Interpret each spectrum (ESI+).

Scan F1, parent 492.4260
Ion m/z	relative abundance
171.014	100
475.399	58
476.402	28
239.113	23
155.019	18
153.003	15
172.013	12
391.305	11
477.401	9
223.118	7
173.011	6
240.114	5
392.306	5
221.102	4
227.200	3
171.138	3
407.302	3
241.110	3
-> No annotation. Eluted at 359 s.

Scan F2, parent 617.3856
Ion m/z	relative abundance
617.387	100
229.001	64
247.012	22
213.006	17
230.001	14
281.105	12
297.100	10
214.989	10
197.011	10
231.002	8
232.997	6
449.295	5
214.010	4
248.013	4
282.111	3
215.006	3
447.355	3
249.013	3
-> Unassigned. Eluted at 377 s.

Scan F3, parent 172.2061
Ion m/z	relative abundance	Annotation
172.206	100	C11H26N+ precursor
128.143	18	C8H18N+ (loss of C3H8)
130.061	13
130.159	5	C8H20N+ (loss of C3H6)
88.113	5	C5H14N+ (loss of C6H12)
83.086	4	C6H11+ (loss of C5H15N)
116.144	3	C7H18N+ (loss of C4H8)
167.055	3
89.071	3
131.162	1
148.927	1
149.045	1
131.065	1
148.977	1
150.925	1
127.953	1
129.091	1
-> C11H26N+; most likely C11H25N as [M+H]+. No structure assigned. Eluted at 438 s.

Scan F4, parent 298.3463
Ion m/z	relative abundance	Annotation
298.346	100	C20H44N+ precursor
186.221	18	C12H28N+ (loss of C8H16)
187.225	2
102.128	2	C6H16N+ (loss of C14H28)
89.060	1
133.086	1
283.174	1
214.253	1
184.206	1
87.045	1
-> Composition C20H44N+; not identified further. Eluted at 440 s.

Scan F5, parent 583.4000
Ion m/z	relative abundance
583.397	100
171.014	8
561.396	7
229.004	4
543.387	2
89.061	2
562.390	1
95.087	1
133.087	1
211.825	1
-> No annotation. Eluted at 387 s.

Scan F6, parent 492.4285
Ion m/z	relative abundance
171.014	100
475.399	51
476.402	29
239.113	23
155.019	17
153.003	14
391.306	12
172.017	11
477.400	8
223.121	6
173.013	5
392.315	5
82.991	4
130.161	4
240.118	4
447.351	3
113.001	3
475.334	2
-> No confident match or formula. Eluted at 437 s.

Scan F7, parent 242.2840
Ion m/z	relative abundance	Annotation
242.284	100	C16H36N+ precursor
198.222	10	C13H28N+ (loss of C3H8)
186.222	5	C12H28N+ (loss of C4H8)
158.191	3	C10H24N+ (loss of C6H12)
178.962	2
226.180	2
200.240	2
128.145	2
102.129	1
114.958	1
199.051	1
105.035	1
130.160	1
83.087	1
-> Composition C16H36N+; not identified further. Eluted at 393 s.

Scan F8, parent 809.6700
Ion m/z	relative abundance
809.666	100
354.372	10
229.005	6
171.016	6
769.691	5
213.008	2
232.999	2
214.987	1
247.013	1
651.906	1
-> Unknown. Eluted at 413 s.

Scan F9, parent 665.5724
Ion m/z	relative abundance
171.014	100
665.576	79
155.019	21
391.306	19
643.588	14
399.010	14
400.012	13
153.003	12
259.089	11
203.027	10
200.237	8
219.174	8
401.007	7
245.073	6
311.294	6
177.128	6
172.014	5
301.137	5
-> Not annotated. Eluted at 411 s.

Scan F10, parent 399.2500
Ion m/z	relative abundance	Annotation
199.073	100	C6H16O5P+
311.294	76
299.161	44	C12H28O6P+ (loss of C6H12O)
101.097	41	C6H13O+
296.294	32
167.055	24
83.086	24	C6H11+
143.013	17
98.986	15
200.078	13
89.061	13	C4H9O2+
133.087	13	C6H13O3+
177.113	12	C8H17O4+
327.205	7
297.301	6
125.001	5
283.266	5
149.046	5
-> Tri(butoxyethyl)phosphate, CCCCOCCOP(=O)(OCCOCCCC)OCCOCCCC or a close isomer (C18H39O7P, [M+H]+). Eluted at 390 s.
Possible structures for C18H39O7P [M+H]+ (probability): Tri(butoxyethyl)phosphate, CCCCOCCOP(=O)(OCCOCCCC)OCCOCCCC (0.39) | tris[1-(2-methylpropoxy)ethyl] phosphate, CC(C)COC(C)OP(=O)(OC(C)OCC(C)C)OC(C)OCC(C)C (0.11) | not listed (0.50)

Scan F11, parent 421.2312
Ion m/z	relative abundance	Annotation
421.233	100	C18H39NaO7P+ precursor
146.982	34	C2H5NaO4P+
321.143	31	C12H27NaO6P+ (loss of C6H12O)
221.055	15	C6H15NaO5P+
357.216	12
322.147	7
203.048	6
375.219	5
356.218	3
381.302	3
359.216	3
350.279	2
358.215	2
355.198	1
321.109	1
141.090	1
335.168	1
95.087	1
-> Level 3: C18H39O7P | [M+Na]+ | Tri(butoxyethyl)phosphate or isomer | CCCCOCCOP(=O)(OCCOCCCC)OCCOCCCC. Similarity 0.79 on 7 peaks. Eluted at 349 s.

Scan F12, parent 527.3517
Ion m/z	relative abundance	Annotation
527.355	100	C36H47O3+ precursor
509.345	7	C36H45O2+ (loss of H2O)
510.348	3	C36H46O2+•
365.248	1	C25H33O2+ (loss of C11H14O)
511.346	1
261.099	1
287.111	1
-> Precursor ion composition C36H47O3+; no structure assigned. Eluted at 342 s.

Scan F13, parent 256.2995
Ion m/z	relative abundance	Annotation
256.300	100	C17H38N+ precursor
144.175	13	C9H22N+ (loss of C8H16)
145.178	2
186.222	1	C12H28N+ (loss of C5H10)
89.060	1
-> Composition C17H38N+; not identified further. Eluted at 422 s.

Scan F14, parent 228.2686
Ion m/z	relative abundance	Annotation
228.268	100	C15H34N+ precursor
116.144	21	C7H18N+ (loss of C8H16)
211.126	7
117.147	2
212.128	1
186.222	1
-> Composition C15H34N+; not identified further. Eluted at 428 s.

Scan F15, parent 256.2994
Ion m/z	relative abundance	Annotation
256.300	100	C17H38N+ precursor
144.175	12	C9H22N+ (loss of C8H16)
145.178	1
89.060	1
186.222	1	C12H28N+ (loss of C5H10)
-> Composition C17H38N+; not identified further. Class: Organonitrogen compounds. Eluted at 416 s.

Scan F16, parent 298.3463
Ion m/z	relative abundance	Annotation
298.346	100	C20H44N+ precursor
186.222	20	C12H28N+ (loss of C8H16)
187.225	3
89.060	2
102.128	2	C6H16N+ (loss of C14H28)
133.086	1
283.174	1
184.206	1
214.253	1
87.044	1
-> Composition C20H44N+; not identified further. Class: Organonitrogen compounds. Eluted at 434 s.

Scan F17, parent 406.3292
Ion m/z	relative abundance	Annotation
406.329	100	C23H45NNaO3+ precursor
360.323	76	C22H43NNaO+ (loss of CH2O2)
361.327	24
362.331	2
-> C23H45NNaO3+; most likely C23H45NO3 as [M+Na]+. No structure assigned. Another ion of the same compound would help confirm this. Eluted at 346 s.

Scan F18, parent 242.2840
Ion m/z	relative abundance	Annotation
242.284	100	C16H36N+ precursor
198.221	7	C13H28N+ (loss of C3H8)
186.222	5	C12H28N+ (loss of C4H8)
158.190	3	C10H24N+ (loss of C6H12)
200.237	2	C13H30N+ (loss of C3H6)
226.180	1
201.244	1
128.144	1	C8H18N+ (loss of C8H18)
102.128	1	C6H16N+ (loss of C10H20)
199.048	1
107.967	1
178.963	1
105.035	1
187.228	1
130.161	1
-> Composition C16H36N+; not identified further. Eluted at 398 s.

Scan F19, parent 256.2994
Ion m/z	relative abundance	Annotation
256.300	100	C17H38N+ precursor
144.175	11	C9H22N+ (loss of C8H16)
89.060	4
239.150	2
133.088	2
145.180	1
-> Composition C17H38N+; not identified further. Eluted at 393 s.

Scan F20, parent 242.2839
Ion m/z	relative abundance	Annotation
242.284	100	C16H36N+ precursor
198.221	6	C13H28N+ (loss of C3H8)
186.222	5	C12H28N+ (loss of C4H8)
158.190	3	C10H24N+ (loss of C6H12)
200.237	1	C13H30N+ (loss of C3H6)
107.967	1
102.129	1
226.180	1
128.143	1	C8H18N+ (loss of C8H18)
201.241	1
187.228	1
199.051	1
-> Composition C16H36N+; not identified further. Eluted at 405 s.

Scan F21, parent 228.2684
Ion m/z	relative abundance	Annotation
228.268	100	C15H34N+ precursor
116.144	24	C7H18N+ (loss of C8H16)
211.126	15
212.129	2
117.147	2
189.116	1
148.087	1
163.967	1
119.977	1
175.150	1
116.953	1
-> Composition C15H34N+; not identified further. Class: Organonitrogen compounds. Eluted at 405 s.

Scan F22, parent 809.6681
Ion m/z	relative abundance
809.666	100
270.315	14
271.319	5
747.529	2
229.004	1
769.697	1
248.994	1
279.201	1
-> Unknown. Eluted at 442 s.

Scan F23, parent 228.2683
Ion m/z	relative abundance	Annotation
228.268	100	C15H34N+ precursor
116.144	22	C7H18N+ (loss of C8H16)
211.126	5
117.147	1
212.128	1
144.175	1
-> Composition C15H34N+; not identified further. Eluted at 440 s.

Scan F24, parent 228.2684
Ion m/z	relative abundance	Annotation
228.268	100	C15H34N+ precursor
116.144	22	C7H18N+ (loss of C8H16)
211.126	5
117.147	2
212.128	1
-> Composition C15H34N+; not identified further. Eluted at 434 s.

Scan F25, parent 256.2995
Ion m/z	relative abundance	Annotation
256.300	100	C17H38N+ precursor
144.175	12	C9H22N+ (loss of C8H16)
145.178	1
186.222	1	C12H28N+ (loss of C5H10)
-> Composition C17H38N+; not identified further. Eluted at 433 s.

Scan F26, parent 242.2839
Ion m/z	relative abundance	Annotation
242.284	100	C16H36N+ precursor
198.221	6	C13H28N+ (loss of C3H8)
186.221	5	C12H28N+ (loss of C4H8)
158.190	3	C10H24N+ (loss of C6H12)
200.237	2	C13H30N+ (loss of C3H6)
107.967	1
102.128	1	C6H16N+ (loss of C10H20)
128.144	1	C8H18N+ (loss of C8H18)
187.225	1
201.240	1
199.051	1
-> Composition C16H36N+; not identified further. Eluted at 410 s.

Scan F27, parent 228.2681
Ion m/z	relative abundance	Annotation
228.268	100	C15H34N+ precursor
116.144	22	C7H18N+ (loss of C8H16)
211.126	8
117.147	2
212.128	1
148.087	1
144.175	1
163.964	1
-> Composition C15H34N+; not identified further. Eluted at 422 s.

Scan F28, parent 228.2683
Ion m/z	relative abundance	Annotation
228.268	100	C15H34N+ precursor
116.144	23	C7H18N+ (loss of C8H16)
211.126	13
212.128	2
117.147	1
148.087	1
189.113	1
144.174	1
85.102	1
186.222	1
-> Composition C15H34N+; not identified further. Eluted at 417 s.

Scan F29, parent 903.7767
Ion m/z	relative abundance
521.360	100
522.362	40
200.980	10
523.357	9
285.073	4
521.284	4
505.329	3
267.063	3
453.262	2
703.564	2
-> No annotation. Eluted at 421 s.

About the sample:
MS platform: Q Exactive
Run type: blank
Title: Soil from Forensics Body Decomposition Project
